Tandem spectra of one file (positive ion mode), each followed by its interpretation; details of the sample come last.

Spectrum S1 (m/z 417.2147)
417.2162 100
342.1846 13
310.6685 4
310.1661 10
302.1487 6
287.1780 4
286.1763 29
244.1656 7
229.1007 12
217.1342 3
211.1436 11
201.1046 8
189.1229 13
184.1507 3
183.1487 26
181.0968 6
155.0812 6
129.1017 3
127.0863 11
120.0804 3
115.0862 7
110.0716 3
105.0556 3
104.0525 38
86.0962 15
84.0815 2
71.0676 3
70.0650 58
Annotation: Likely formula C18H32N4O5S ([M+H]+, ion C18H33N4O5S+). Class: Polypeptides. Estimated probability 0.99. Observed at 3.4 min.
Peak assignments: 70.0650 = C4H8N+ | 84.0815 = C5H10N+ | 86.0962 = C5H12N+ | 104.0525 = C4H10NS+ | 110.0716 = C5H8N3+ | 115.0862 = C5H11N2O+ | 127.0863 = C6H11N2O+ | 129.1017 = C6H13N2O+ | 155.0812 = C7H11N2O2+ | 181.0968 = C9H13N2O2+ | 189.1229 = C8H17N2O3+ | 201.1046 = C9H17N2OS+ | 217.1342 = C13H17N2O+ | 244.1656 = C11H22N3O3+ (C7H11NO2S lost) | 286.1763 = C13H24N3O4+ (C5H9NOS lost) | 302.1487 = C16H20N3O3+ (C2H13NO2S lost) | 342.1846 = C16H28N3O3S+ (C2H5NO2 lost) | 417.2162 = C18H33N4O5S+ (precursor)
Possible structures for C18H32N4O5S [M+H]+ (probability): CSCCC(N)C(=O)N1CCCC1C(=O)NC(CC(C)C)C(=O)NCC(=O)O (in silico), p=6% | CCC(C)C(NC(=O)C1CCCN1C(=O)C(N)CCSC)C(=O)NCC(=O)O (in silico), p=4% | other, p=90%

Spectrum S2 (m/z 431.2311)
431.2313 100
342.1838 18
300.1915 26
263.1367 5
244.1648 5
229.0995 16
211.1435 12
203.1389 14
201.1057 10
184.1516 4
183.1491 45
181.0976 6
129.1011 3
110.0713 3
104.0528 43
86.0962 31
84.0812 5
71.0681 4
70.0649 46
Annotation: Likely formula C19H34N4O5S ([M+H]+, ion C19H35N4O5S+). Class: Polypeptides. Estimated probability 0.99. Observed at 3.5 min.
Peak assignments: 70.0649 = C4H8N+ | 84.0812 = C5H10N+ | 86.0962 = C5H12N+ | 104.0528 = C4H10NS+ | 110.0713 = C5H8N3+ | 181.0976 = C9H13N2O2+ | 201.1057 = C9H17N2OS+ | 203.1389 = C9H19N2O3+ | 229.0995 = C10H17N2O2S+ | 244.1648 = C11H22N3O3+ (C8H13NO2S lost) | 300.1915 = C14H26N3O4+ (C5H9NOS lost) | 342.1838 = C16H28N3O3S+ (C3H7NO2 lost) | 431.2313 = C19H35N4O5S+ (precursor)
Possible structures for C19H34N4O5S [M+H]+ (probability): CSCCC(N)C(=O)N1CCCC1C(=O)NC(CC(C)C)C(=O)NC(C)C(=O)O (in silico), p=6% | CCC(C)C(NC(=O)C1CCCN1C(=O)C(N)CCSC)C(=O)NC(C)C(=O)O (in silico), p=4% | other, p=90%

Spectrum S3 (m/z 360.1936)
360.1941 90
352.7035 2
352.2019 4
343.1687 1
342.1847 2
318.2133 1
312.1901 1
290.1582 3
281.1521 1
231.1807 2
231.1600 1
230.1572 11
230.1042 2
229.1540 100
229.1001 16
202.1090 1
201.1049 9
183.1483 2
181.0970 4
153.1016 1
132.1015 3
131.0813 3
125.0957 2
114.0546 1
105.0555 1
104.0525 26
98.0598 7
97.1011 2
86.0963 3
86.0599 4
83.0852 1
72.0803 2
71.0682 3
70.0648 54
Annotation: Ion formula C16H30N3O4S+; adduct and structure open. Estimated probability 0.90. Observed at 3.7 min.
Peak assignments: 70.0648 = C4H8N+ | 98.0598 = C5H8NO+ | 104.0525 = C4H10NS+ | 181.0970 = C9H13N2O2+ (C7H17NO2S lost) | 201.1049 = C9H17N2OS+ (C7H13NO3 lost) | 229.1001 = C10H17N2O2S+ (C6H13NO2 lost) | 360.1941 = C16H30N3O4S+ (precursor)

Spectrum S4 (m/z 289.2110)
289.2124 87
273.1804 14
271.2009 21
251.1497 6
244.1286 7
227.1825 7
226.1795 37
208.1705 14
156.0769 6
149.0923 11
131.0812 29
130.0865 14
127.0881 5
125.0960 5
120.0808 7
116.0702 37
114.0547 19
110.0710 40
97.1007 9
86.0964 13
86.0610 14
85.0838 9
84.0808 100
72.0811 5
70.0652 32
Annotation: Ion formula C14H29N2O4+; adduct and structure open. Class: Carboxylic acids and derivatives. Estimated probability 1.00. Observed at 3.9 min.
Peak assignments: 70.0652 = C4H8N+ | 72.0811 = C4H10N+ | 84.0808 = C5H10N+ | 86.0610 = C4H8NO+ | 86.0964 = C5H12N+ | 97.1007 = C7H13+ (C7H16N2O4 lost) | 114.0547 = C5H8NO2+ (C9H21NO2 lost) | 116.0702 = C5H10NO2+ (C9H19NO2 lost) | 125.0960 = C8H13O+ (C6H16N2O3 lost) | 130.0865 = C6H12NO2+ (C8H17NO2 lost) | 131.0812 = C5H11N2O2+ (C9H18O2 lost) | 149.0923 = C5H13N2O3+ (C9H16O lost) | 226.1795 = C13H24NO2+ (CH5NO2 lost) | 271.2009 = C14H27N2O3+ (H2O lost) | 273.1804 = C13H25N2O4+ (CH4 lost) | 289.2124 = C14H29N2O4+ (precursor)

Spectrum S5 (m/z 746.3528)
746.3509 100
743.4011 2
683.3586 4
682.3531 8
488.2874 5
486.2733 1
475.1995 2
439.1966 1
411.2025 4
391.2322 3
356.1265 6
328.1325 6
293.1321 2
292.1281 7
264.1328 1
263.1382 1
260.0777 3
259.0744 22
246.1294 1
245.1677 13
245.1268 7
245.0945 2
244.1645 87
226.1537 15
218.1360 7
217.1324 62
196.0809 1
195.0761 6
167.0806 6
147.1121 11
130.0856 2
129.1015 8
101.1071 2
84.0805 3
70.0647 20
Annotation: Likely formula C35H51N7O9S ([M+H]+, ion C35H52N7O9S+). Class: Polypeptides. Estimated probability 0.93. Observed at 4.1 min.
Peak assignments: 70.0647 = C4H8N+ | 129.1015 = C6H13N2O+ | 147.1121 = C6H15N2O2+ | 167.0806 = C8H11N2O2+ | 195.0761 = C9H11N2O3+ | 244.1645 = C11H22N3O3+ | 292.1281 = C14H18N3O4+ | 682.3531 = C34H48N7O8+ (CH4OS lost) | 746.3509 = C35H52N7O9S+ (precursor)
Possible structures for C35H51N7O9S [M+H]+ (probability): CS(=O)CCC(NC(=O)C1CCC(=O)N1)C(=O)N1CCCC1C(=O)NC(Cc1ccccc1)C(=O)N1CCCC1C(=O)NC(CCCCN)C(=O)O (in silico), p=21% | other, p=79%

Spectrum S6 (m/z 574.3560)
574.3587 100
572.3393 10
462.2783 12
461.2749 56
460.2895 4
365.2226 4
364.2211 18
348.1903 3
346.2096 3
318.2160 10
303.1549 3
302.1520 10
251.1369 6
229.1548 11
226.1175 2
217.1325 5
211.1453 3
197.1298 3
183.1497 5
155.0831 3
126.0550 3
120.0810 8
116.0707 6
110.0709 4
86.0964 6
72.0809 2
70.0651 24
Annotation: Likely formula C28H49N5O6 ([M+Na]+, ion C28H49N5NaO6+). Estimated probability 0.96. Observed at 6.1 min.
Peak assignments: 70.0651 = C4H8N+ | 86.0964 = C5H12N+ | 110.0709 = C5H8N3+ | 116.0707 = C5H10NO2+ | 126.0550 = C6H8NO2+ | 217.1325 = C13H17N2O+ | 251.1369 = C11H20N2NaO3+ | 574.3587 = C28H49N5NaO6+ (precursor)
Possible structures for C28H49N5O6 [M+Na]+ (probability): CCC(C)C(N)C(=O)N1CCCC1C(=O)NC(C(=O)N1CCCC1C(=O)NC(C(=O)O)C(C)CC)C(C)CC (in silico), p=9% | CC(C)CC(N)C(=O)N1CCCC1C(=O)NC(CC(C)C)C(=O)N1CCCC1C(=O)NC(CC(C)C)C(=O)O, p=5% | other, p=86%

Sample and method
Source: Burkholderia
Mass spectrometer: impact
This injection: extract: solid-phase extraction; strain: Burkholderia multivorans CF-2; medium: LB; time: 24 h
Study: Burkholderia trimethoprim LB
